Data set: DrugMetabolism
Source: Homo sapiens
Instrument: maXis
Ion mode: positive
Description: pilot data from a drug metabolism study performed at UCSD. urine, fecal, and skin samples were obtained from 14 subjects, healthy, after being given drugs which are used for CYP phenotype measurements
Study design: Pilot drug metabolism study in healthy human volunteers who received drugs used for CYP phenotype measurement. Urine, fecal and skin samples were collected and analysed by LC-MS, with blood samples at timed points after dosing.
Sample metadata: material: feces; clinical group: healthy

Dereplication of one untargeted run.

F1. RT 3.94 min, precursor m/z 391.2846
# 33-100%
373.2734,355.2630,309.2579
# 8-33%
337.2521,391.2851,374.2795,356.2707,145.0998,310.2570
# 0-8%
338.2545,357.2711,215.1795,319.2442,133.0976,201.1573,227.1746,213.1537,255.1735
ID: 12-Ketolithocholic acid, C24H38O4, [M+H]+, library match (level 2). SMILES CC(CCC(=O)O)C1CCC2C3CCC4CC(O)CCC4(C)C3CC(=O)C12C.
Annotated peaks: 145.0998 = C11H13+ | 215.1795 = C16H23+ | 309.2579 = C23H33+ | 337.2521 = C24H33O+ | 355.2630 = C24H35O2+ | 373.2734 = C24H37O3+ | 391.2851 = C24H39O4+ (precursor)

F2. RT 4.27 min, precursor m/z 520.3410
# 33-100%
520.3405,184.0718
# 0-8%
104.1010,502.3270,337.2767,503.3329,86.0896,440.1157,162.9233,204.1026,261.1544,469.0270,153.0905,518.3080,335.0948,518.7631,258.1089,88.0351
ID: Likely formula C26H50NO7P ([M+H]+, ion C26H51NO7P+). Class: Glycerophospholipids.
Annotated peaks: 184.0718 = C5H15NO4P+ | 502.3270 = C26H49NO6P+ | 520.3405 = C26H51NO7P+ (precursor)

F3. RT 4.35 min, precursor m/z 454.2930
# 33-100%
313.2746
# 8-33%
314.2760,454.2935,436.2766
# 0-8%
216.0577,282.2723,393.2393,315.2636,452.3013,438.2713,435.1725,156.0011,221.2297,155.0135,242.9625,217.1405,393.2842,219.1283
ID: lysophosphatidylethanolamine; LPE 16:0; C21H44NO7P; [M+H]+.
Annotated peaks: 313.2746 = C19H37O3+ | 393.2393 = C19H38O6P+ | 436.2766 = C21H43NO6P+ | 454.2935 = C21H45NO7P+ (precursor)

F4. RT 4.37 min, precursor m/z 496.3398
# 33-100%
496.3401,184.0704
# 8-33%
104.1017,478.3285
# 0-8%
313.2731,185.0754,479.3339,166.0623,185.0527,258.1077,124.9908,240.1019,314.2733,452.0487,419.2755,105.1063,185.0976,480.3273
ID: Composition C24H51NO7P+; not identified further. Class: Glycerophospholipids.
Annotated peaks: 313.2731 = C19H37O3+ | 478.3285 = C24H49NO6P+ | 496.3401 = C24H51NO7P+ (precursor)

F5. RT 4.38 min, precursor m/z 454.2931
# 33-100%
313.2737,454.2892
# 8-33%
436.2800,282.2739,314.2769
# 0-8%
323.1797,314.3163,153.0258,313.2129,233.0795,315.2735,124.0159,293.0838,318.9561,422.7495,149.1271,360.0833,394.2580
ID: Fragments are those of a lysophosphatidylethanolamine. Mass fits LPE 16:0, C21H44NO7P, as [M+H]+. The spectrum gives chain length, not branching or attachment site.
Annotated peaks: 313.2129 = C14H34O5P+ | 313.2737 = C19H37O3+ | 436.2800 = C21H43NO6P+ | 454.2892 = C21H45NO7P+ (precursor)

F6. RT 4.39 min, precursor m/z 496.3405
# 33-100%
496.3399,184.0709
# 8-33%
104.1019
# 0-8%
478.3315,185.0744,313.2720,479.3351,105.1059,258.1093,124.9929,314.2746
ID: Lipid LPC 16:0 (C24H50NO7P, [M+H]+), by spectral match.
Annotated peaks: 184.0709 = C5H15NO4P+ | 313.2720 = C19H37O3+ | 478.3315 = C24H49NO6P+ | 496.3399 = C24H51NO7P+ (precursor)

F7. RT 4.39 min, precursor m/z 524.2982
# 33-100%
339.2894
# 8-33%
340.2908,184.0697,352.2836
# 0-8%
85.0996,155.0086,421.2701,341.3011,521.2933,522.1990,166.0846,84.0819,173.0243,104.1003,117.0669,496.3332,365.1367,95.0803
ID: Composition C24H47NO9P+; not identified further. Class: Glycerophospholipids.
Annotated peaks: 85.0996 = C6H13+ | 155.0086 = C3H8O5P+ | 339.2894 = C21H39O3+ | 341.3011 = C21H41O3+ | 352.2836 = C21H38NO3+ | 421.2701 = C21H42O6P+

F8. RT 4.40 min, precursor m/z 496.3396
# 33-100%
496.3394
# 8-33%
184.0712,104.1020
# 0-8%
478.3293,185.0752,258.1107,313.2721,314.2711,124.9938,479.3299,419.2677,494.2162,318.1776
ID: Lipid LPC 16:0 (C24H50NO7P, [M+H]+), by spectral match.
Annotated peaks: 184.0712 = C5H15NO4P+ | 313.2721 = C19H37O3+ | 478.3293 = C24H49NO6P+ | 496.3394 = C24H51NO7P+ (precursor)

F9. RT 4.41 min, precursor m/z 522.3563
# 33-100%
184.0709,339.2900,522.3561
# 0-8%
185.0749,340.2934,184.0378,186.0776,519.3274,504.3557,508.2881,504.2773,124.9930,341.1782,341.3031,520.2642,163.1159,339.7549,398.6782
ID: Composition C26H53NO7P+; not identified further. Class: Glycerophospholipids.
Annotated peaks: 184.0709 = C5H15NO4P+ | 339.2900 = C21H39O3+ | 522.3561 = C26H53NO7P+ (precursor)

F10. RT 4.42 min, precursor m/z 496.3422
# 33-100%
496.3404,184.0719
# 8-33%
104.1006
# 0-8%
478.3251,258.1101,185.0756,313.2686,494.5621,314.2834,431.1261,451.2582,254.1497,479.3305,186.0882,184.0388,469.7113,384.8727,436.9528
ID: Composition C24H51NO7P+; not identified further.
Annotated peaks: 184.0719 = C5H15NO4P+ | 186.0882 = C5H17NO4P+ | 254.1497 = C10H25NO4P+ | 314.2834 = C22H36N+ | 478.3251 = C24H49NO6P+ | 496.3404 = C24H51NO7P+ (precursor)

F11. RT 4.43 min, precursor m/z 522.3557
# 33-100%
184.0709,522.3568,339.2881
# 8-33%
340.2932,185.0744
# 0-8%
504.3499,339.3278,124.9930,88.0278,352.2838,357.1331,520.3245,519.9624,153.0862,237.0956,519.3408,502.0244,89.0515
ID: Composition C26H53NO7P+; not identified further. Class: Glycerophospholipids.
Annotated peaks: 184.0709 = C5H15NO4P+ | 339.2881 = C21H39O3+ | 522.3568 = C26H53NO7P+ (precursor)

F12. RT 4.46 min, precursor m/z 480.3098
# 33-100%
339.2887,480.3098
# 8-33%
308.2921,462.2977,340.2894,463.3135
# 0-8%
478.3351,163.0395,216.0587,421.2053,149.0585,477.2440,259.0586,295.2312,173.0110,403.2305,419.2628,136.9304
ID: lysophosphatidylethanolamine; LPE 18:1; C23H46NO7P; [M+H]+.
Annotated peaks: 149.0585 = C9H9O2+ | 163.0395 = C9H7O3+ | 308.2921 = C20H38NO+ | 339.2887 = C21H39O3+ | 462.2977 = C23H45NO6P+ | 480.3098 = C23H47NO7P+ (precursor)

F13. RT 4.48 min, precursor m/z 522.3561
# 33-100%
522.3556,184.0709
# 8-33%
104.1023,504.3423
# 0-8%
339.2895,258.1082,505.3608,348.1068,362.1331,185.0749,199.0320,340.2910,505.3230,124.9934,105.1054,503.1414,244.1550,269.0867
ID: Tentative: LPC 18:1 (C26H52NO7P, [M+H]+). Class: lysophosphatidylcholine.
Annotated peaks: 184.0709 = C5H15NO4P+ | 258.1082 = C8H21NO6P+ | 339.2895 = C21H39O3+ | 504.3423 = C26H51NO6P+ | 522.3556 = C26H53NO7P+ (precursor)

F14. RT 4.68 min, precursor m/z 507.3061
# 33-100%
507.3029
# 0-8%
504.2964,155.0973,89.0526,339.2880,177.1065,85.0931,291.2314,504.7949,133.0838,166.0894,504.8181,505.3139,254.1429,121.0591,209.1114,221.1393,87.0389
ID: Unknown.

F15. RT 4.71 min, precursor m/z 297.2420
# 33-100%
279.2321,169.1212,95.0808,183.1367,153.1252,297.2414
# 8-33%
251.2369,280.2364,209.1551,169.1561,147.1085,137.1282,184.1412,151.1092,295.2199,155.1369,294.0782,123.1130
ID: Composition C18H33O3+; not identified further.
Annotated peaks: 153.1252 = C10H17O+ | 169.1212 = C10H17O2+ | 169.1561 = C11H21O+ | 183.1367 = C11H19O2+ | 251.2369 = C17H31O+ | 279.2321 = C18H31O2+ | 297.2414 = C18H33O3+ (precursor)

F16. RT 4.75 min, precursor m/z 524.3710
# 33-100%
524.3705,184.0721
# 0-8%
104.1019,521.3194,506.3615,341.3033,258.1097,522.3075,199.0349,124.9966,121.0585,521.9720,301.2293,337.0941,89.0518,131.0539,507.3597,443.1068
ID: Composition C26H55NO7P+; not identified further. Class: Glycerophospholipids.
Annotated peaks: 184.0721 = C5H15NO4P+ | 199.0349 = C5H12O6P+ | 341.3033 = C21H41O3+ | 506.3615 = C26H53NO6P+ | 524.3705 = C26H55NO7P+ (precursor)

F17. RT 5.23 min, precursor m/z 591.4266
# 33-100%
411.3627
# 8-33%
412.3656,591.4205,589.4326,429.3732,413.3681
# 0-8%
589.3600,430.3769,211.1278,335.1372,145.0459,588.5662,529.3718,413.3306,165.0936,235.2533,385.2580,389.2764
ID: Likely formula C35H58O7 ([M+H]+, ion C35H59O7+).
Annotated peaks: 411.3627 = C29H47O+ | 429.3732 = C29H49O2+ | 591.4205 = C35H59O7+ (precursor)
Chance of each structure for C35H58O7 [M+H]+: CCC(CCC(C)C1CCC2C3C(=O)C=C4CC(OC5OC(CO)C(O)C(O)C5O)CCC4(C)C3CCC12C)C(C)C 47% | other 53%

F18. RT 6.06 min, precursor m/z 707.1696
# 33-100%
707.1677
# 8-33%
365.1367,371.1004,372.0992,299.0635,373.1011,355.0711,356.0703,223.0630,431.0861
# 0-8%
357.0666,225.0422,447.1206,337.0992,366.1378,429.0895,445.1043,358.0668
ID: No confident match or formula.

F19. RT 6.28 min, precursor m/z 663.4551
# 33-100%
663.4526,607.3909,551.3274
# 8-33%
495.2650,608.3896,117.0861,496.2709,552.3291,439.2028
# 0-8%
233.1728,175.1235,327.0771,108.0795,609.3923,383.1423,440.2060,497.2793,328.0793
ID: [M+H]+ of C42H63O4P. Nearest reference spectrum Tris(2,4-di-tert-butylphenyl)phosphate, CC(C)(C)c1ccc(OP(=O)(Oc2ccc(C(C)(C)C)cc2C(C)(C)C)Oc2ccc(C(C)(C)C)cc2C(C)(C)C)c(C(C)(C)C)c1; the fit is partial, so an isomer is as likely. Compound class: Organic acids and derivatives > Organic phosphoric acids and derivatives.
Annotated peaks: 383.1423 = C22H24O4P+ | 439.2028 = C26H32O4P+ | 495.2650 = C30H40O4P+ | 551.3274 = C34H48O4P+ | 607.3909 = C38H56O4P+ | 663.4526 = C42H64O4P+ (precursor)

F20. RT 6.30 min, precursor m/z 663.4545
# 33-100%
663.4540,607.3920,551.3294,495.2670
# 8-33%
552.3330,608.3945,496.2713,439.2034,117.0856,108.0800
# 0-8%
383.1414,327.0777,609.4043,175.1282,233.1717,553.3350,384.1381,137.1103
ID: Level 2: Tris(2,4-di-tert-butylphenyl)phosphate | C42H63O4P | [M+H]+ | CC(C)(C)c1ccc(OP(=O)(Oc2ccc(C(C)(C)C)cc2C(C)(C)C)Oc2ccc(C(C)(C)C)cc2C(C)(C)C)c(C(C)(C)C)c1.
Annotated peaks: 383.1414 = C22H24O4P+ | 439.2034 = C26H32O4P+ | 495.2670 = C30H40O4P+ | 551.3294 = C34H48O4P+ | 607.3920 = C38H56O4P+ | 663.4540 = C42H64O4P+ (precursor)
